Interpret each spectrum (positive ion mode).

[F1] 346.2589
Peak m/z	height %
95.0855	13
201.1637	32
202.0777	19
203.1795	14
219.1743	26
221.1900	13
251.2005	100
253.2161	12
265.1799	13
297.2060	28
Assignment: The ion is C18H36NO5+. Estimated probability 1.00. tR 589 s.
Peak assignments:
95.0855: C7H11+
201.1637: C15H21+
203.1795: C15H23+
219.1743: C15H23O+
221.1900: C15H25O+
251.2005: C16H27O2+ (C2H9NO3 lost)
253.2161: C16H29O2+ (C2H7NO3 lost)
265.1799: C16H25O3+ (C2H11NO2 lost)
297.2060: C17H29O4+ (CH7NO lost)

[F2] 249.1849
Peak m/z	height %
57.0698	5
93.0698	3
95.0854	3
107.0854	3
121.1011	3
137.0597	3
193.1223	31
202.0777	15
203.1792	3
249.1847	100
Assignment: Ion C16H25O2+, likely [M+H]+ of C16H24O2; structure open. Estimated probability 0.92. tR 590 s.
Peak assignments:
57.0698: C4H9+
93.0698: C7H9+
95.0854: C7H11+
107.0854: C8H11+
121.1011: C9H13+
137.0597: C8H9O2+
193.1223: C12H17O2+ (C4H8 lost)
203.1792: C15H23+ (CH2O2 lost)
249.1847: C16H25O2+ (precursor)

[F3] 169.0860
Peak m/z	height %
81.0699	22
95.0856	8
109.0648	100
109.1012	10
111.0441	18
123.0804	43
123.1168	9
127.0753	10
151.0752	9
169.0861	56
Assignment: Ion C9H13O3+, likely [M+H]+ of C9H12O3; structure open. Estimated probability 0.82. tR 590 s.
Structure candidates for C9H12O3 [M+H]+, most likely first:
3-methyl-2-(3-oxobutyl)-2H-furan-5-one, CC(=O)CCC1OC(=O)C=C1C (0.27)
3,5-dimethyl-5-(2-oxopropyl)furan-2-one, CC(=O)CC1(C)C=C(C)C(=O)O1 (0.14)
CC(=O)CCC1=C(C)COC1=O (in silico) (0.05)
other (0.54)
Peak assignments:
81.0699: C6H9+ (C3H4O3 lost)
95.0856: C7H11+ (C2H2O3 lost)
109.0648: C7H9O+ (C2H4O2 lost)
111.0441: C6H7O2+ (C3H6O lost)
127.0753: C7H11O2+ (C2H2O lost)
151.0752: C9H11O2+ (H2O lost)
169.0861: C9H13O3+ (precursor)

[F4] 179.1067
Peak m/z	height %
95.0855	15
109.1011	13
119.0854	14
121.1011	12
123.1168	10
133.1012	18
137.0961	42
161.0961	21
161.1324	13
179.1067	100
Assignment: The ion is C11H15O2+. Class: Organooxygen compounds. Estimated probability 1.00. tR 590 s.
Peak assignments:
95.0855: C7H11+ (C4H4O2 lost)
109.1011: C8H13+ (C3H2O2 lost)
119.0854: C9H11+ (C2H4O2 lost)
121.1011: C9H13+ (C2H2O2 lost)
123.1168: C9H15+ (C2O2 lost)
133.1012: C10H13+ (CH2O2 lost)
137.0961: C9H13O+ (C2H2O lost)
161.0961: C11H13O+ (H2O lost)
179.1067: C11H15O2+ (precursor)

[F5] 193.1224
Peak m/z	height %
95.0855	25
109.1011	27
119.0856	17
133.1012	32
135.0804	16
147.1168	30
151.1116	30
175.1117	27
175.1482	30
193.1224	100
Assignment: The ion is C12H17O2+. Estimated probability 1.00. Possibly an in-source product of F2. tR 593 s.
Peak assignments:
95.0855: C7H11+ (C5H6O2 lost)
109.1011: C8H13+ (C4H4O2 lost)
119.0856: C9H11+ (C3H6O2 lost)
133.1012: C10H13+ (C2H4O2 lost)
135.0804: C9H11O+ (C3H6O lost)
147.1168: C11H15+ (CH2O2 lost)
151.1116: C10H15O+ (C2H2O lost)
175.1117: C12H15O+ (H2O lost)
193.1224: C12H17O2+ (precursor)

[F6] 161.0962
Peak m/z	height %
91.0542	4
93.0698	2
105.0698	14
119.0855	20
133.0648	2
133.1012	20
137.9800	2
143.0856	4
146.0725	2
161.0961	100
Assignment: The ion is C11H13O+. Estimated probability 1.00. tR 596 s.
Peak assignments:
91.0542: C7H7+ (C4H6O lost)
93.0698: C7H9+ (C4H4O lost)
105.0698: C8H9+ (C3H4O lost)
119.0855: C9H11+ (C2H2O lost)
133.0648: C9H9O+ (C2H4 lost)
133.1012: C10H13+ (CO lost)
143.0856: C11H11+ (H2O lost)
161.0961: C11H13O+ (precursor)

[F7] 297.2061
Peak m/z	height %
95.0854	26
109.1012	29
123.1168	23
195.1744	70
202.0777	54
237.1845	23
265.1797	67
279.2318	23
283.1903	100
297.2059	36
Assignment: Tentative composition C17H29O4+. Estimated probability 0.80. tR 596 s.
Peak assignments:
95.0854: C7H11+
109.1012: C8H13+
123.1168: C9H15+
195.1744: C13H23O+
237.1845: C15H25O2+ (C2H4O2 lost)
265.1797: C16H25O3+ (CH4O lost)
283.1903: C16H27O4+ (CH2 lost)
297.2059: C17H29O4+ (precursor)

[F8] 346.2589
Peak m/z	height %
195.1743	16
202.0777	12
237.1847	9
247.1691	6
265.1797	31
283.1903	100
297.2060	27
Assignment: The ion is C18H36NO5+. Estimated probability 1.00. tR 597 s.
Peak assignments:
195.1743: C13H23O+
237.1847: C15H25O2+
247.1691: C16H23O2+ (C2H13NO3 lost)
265.1797: C16H25O3+ (C2H11NO2 lost)
283.1903: C16H27O4+ (C2H9NO lost)
297.2060: C17H29O4+ (CH7NO lost)

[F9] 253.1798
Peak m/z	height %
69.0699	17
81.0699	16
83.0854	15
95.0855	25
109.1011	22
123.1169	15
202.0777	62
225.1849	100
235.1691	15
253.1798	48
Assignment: The ion is C15H25O3+. Estimated probability 1.00. tR 597 s.
Peak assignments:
69.0699: C5H9+
81.0699: C6H9+
83.0854: C6H11+
95.0855: C7H11+
109.1011: C8H13+
123.1169: C9H15+
225.1849: C14H25O2+ (CO lost)
235.1691: C15H23O2+ (H2O lost)
253.1798: C15H25O3+ (precursor)

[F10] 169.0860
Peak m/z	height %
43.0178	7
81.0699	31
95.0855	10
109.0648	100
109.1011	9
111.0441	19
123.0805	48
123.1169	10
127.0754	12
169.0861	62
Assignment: Ion C9H13O3+, likely [M+H]+ of C9H12O3; structure open. Estimated probability 0.83. tR 597 s.
Structure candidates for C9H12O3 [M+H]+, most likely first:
3-methyl-2-(3-oxobutyl)-2H-furan-5-one, CC(=O)CCC1OC(=O)C=C1C (0.27)
3,5-dimethyl-5-(2-oxopropyl)furan-2-one, CC(=O)CC1(C)C=C(C)C(=O)O1 (0.14)
CC(=O)CCC1=C(C)COC1=O (in silico) (0.05)
other (0.54)
Peak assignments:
43.0178: C2H3O+
81.0699: C6H9+ (C3H4O3 lost)
95.0855: C7H11+ (C2H2O3 lost)
109.0648: C7H9O+ (C2H4O2 lost)
111.0441: C6H7O2+ (C3H6O lost)
127.0754: C7H11O2+ (C2H2O lost)
169.0861: C9H13O3+ (precursor)

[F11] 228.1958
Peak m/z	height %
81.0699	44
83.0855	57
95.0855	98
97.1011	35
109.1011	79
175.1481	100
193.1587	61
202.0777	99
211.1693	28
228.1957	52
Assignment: The ion is C13H26NO2+. Estimated probability 1.00. tR 598 s.
Peak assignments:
81.0699: C6H9+
83.0855: C6H11+
95.0855: C7H11+
97.1011: C7H13+
109.1011: C8H13+
175.1481: C13H19+ (2 H2O + NH3 lost)
193.1587: C13H21O+ (H2O + NH3 lost)
211.1693: C13H23O2+ (NH3 lost)
228.1957: C13H26NO2+ (precursor)

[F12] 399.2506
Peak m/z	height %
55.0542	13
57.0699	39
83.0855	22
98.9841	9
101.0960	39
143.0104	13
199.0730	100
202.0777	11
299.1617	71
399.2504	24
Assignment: Tri(butoxyethyl)phosphate, CCCCOCCOP(=O)(OCCOCCCC)OCCOCCCC; C18H39O7P, [M+H]+. No standard was run. Class: Organic phosphoric acids and derivatives. Estimated probability 0.97. tR 600 s.
Structure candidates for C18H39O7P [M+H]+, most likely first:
Tri(butoxyethyl)phosphate, CCCCOCCOP(=O)(OCCOCCCC)OCCOCCCC (0.97)
other (0.03)
Peak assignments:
55.0542: C4H7+
57.0699: C4H9+ from *CCCC
83.0855: C6H11+
98.9841: H4O4P+
101.0960: C6H13O+ from *CCOCCCC
143.0104: C2H8O5P+
199.0730: C6H16O5P+
299.1617: C12H28O6P+ from *OP(=O)(OCCOCCCC)OCCOCCCC
399.2504: C18H40O7P+ (precursor)

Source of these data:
Listed for the study as a whole: Synechococcus, environmental samples
Mass spectrometer: Orbitrap Exploris 480
Material: DOM extract with low algal extract (5 ug)
Method: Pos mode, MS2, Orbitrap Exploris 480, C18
Title: DOM Interlab Ring Trial LCMS - Lab 26
Keywords: LCMS, DOM, Algal, Interlab
Repository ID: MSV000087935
